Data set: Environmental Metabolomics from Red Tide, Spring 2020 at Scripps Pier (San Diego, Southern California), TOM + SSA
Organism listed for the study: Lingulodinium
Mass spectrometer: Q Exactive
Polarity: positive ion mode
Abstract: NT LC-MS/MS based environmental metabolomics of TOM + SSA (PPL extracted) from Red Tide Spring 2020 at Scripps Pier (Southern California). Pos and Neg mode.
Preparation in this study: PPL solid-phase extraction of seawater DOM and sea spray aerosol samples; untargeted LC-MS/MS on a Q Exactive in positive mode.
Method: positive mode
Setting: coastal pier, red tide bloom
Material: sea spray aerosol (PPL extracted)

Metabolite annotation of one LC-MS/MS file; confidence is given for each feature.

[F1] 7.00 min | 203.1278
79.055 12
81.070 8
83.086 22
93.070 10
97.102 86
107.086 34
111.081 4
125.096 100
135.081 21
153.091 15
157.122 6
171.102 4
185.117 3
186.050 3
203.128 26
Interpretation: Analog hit: Azelaic acid | O=C(O)CCCCCCCC(=O)O | [M+H]+ | delta +14.0157 | +CH2. Likely C10H18O4, observed as [M+H]+. Suggests one more CH2 (methylated form or homolog). The link is tentative.
Annotated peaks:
79.055 = C6H7+ loss of C4H12O4
81.070 = C6H9+ loss of C4H10O4
83.086 = C6H11+ loss of C4H8O4
93.070 = C7H9+ loss of C3H10O4
97.102 = C7H13+ loss of C3H6O4
107.086 = C8H11+ loss of C2H8O4
111.081 = C7H11O+ loss of C3H8O3
125.096 = C8H13O+ loss of C2H6O3
153.091 = C9H13O2+ loss of CH6O2
157.122 = C9H17O2+ loss of CH2O2
171.102 = C9H15O3+ loss of CH4O
185.117 = C10H17O3+ loss of H2O
203.128 = precursor

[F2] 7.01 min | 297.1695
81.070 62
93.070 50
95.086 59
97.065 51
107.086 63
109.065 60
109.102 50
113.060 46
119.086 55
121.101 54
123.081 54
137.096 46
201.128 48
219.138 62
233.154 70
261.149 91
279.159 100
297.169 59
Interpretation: Composition C16H25O5+; not identified further.
Annotated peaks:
81.070 = C6H9+
93.070 = C7H9+
95.086 = C7H11+
97.065 = C6H9O+
107.086 = C8H11+ loss of C8H14O5
109.065 = C7H9O+ loss of C9H16O4
109.102 = C8H13+ loss of C8H12O5
113.060 = C6H9O2+ loss of C10H16O3
119.086 = C9H11+ loss of C7H14O5
201.128 = C14H17O+ loss of C2H8O4
219.138 = C14H19O2+ loss of C2H6O3
233.154 = C15H21O2+ loss of CH2O2 + H2O
261.149 = C16H21O3+ loss of 2 H2O
279.159 = C16H23O4+ loss of H2O
297.169 = precursor

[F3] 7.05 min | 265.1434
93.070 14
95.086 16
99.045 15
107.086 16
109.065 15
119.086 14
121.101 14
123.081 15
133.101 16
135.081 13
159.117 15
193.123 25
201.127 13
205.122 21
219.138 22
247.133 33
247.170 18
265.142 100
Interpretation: Unknown.

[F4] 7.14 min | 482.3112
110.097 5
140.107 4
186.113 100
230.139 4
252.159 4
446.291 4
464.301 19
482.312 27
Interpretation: Composition C26H44NO7+; not identified further.
Annotated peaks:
110.097 = C7H12N+
186.113 = C9H16NO3+
252.159 = C14H22NO3+
464.301 = C26H42NO6+ loss of H2O
482.312 = precursor

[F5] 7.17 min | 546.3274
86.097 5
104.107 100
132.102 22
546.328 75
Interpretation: C27H48NO10+ fits the precursor and fragments; [M+H]+ of C27H47NO10. Structure not assigned.
Annotated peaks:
86.097 = C5H12N+
104.107 = C5H14NO+
132.102 = C6H14NO2+
546.328 = precursor

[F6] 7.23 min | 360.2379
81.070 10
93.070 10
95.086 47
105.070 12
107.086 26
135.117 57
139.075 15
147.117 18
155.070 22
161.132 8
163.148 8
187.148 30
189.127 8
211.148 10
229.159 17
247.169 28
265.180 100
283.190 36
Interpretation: Ion C18H34NO6+, likely [M+NH4]+ of C18H30O6; structure open.
Annotated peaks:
81.070 = C6H9+
93.070 = C7H9+
95.086 = C7H11+
105.070 = C8H9+
107.086 = C8H11+
135.117 = C10H15+
139.075 = C8H11O2+
147.117 = C11H15+
155.070 = C8H11O3+
161.132 = C12H17+ loss of C6H17NO6
163.148 = C12H19+ loss of C6H15NO6
187.148 = C14H19+ loss of C4H15NO6
189.127 = C13H17O+ loss of C5H17NO5
211.148 = C16H19+ loss of C2H15NO6
229.159 = C16H21O+ loss of C2H13NO5
247.169 = C16H23O2+ loss of C2H11NO4
265.180 = C16H25O3+ loss of C2H9NO3
283.190 = C16H27O4+ loss of C2H7NO2

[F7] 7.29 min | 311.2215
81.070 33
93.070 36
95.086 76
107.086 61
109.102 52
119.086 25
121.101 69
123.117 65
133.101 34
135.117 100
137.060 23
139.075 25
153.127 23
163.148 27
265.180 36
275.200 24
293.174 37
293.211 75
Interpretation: Composition C18H31O4+; not identified further.
Annotated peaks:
81.070 = C6H9+
93.070 = C7H9+
95.086 = C7H11+
107.086 = C8H11+
109.102 = C8H13+
119.086 = C9H11+ loss of C9H20O4
123.117 = C9H15+ loss of C9H16O4
135.117 = C10H15+ loss of C8H16O4
137.060 = C8H9O2+ loss of C10H22O2
139.075 = C8H11O2+ loss of C10H20O2
153.127 = C10H17O+ loss of C8H14O3
163.148 = C12H19+ loss of C6H12O4
265.180 = C16H25O3+ loss of C2H6O
275.200 = C18H27O2+ loss of 2 H2O

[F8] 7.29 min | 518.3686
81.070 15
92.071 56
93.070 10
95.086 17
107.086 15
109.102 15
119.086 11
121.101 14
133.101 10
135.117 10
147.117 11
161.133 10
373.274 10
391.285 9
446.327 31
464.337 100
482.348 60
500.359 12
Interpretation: Tentative composition C27H52NO8+.
Annotated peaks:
81.070 = C6H9+
92.071 = C3H10NO2+
93.070 = C7H9+
95.086 = C7H11+
107.086 = C8H11+
109.102 = C8H13+
119.086 = C9H11+
135.117 = C10H15+
147.117 = C11H15+
161.133 = C12H17+
373.274 = C24H37O3+ loss of C3H15NO5
391.285 = C24H39O4+ loss of C3H13NO4
446.327 = C27H44NO4+ loss of H8O4
464.337 = C27H46NO5+ loss of 3 H2O
482.348 = C27H48NO6+ loss of 2 H2O
500.359 = C27H50NO7+ loss of H2O
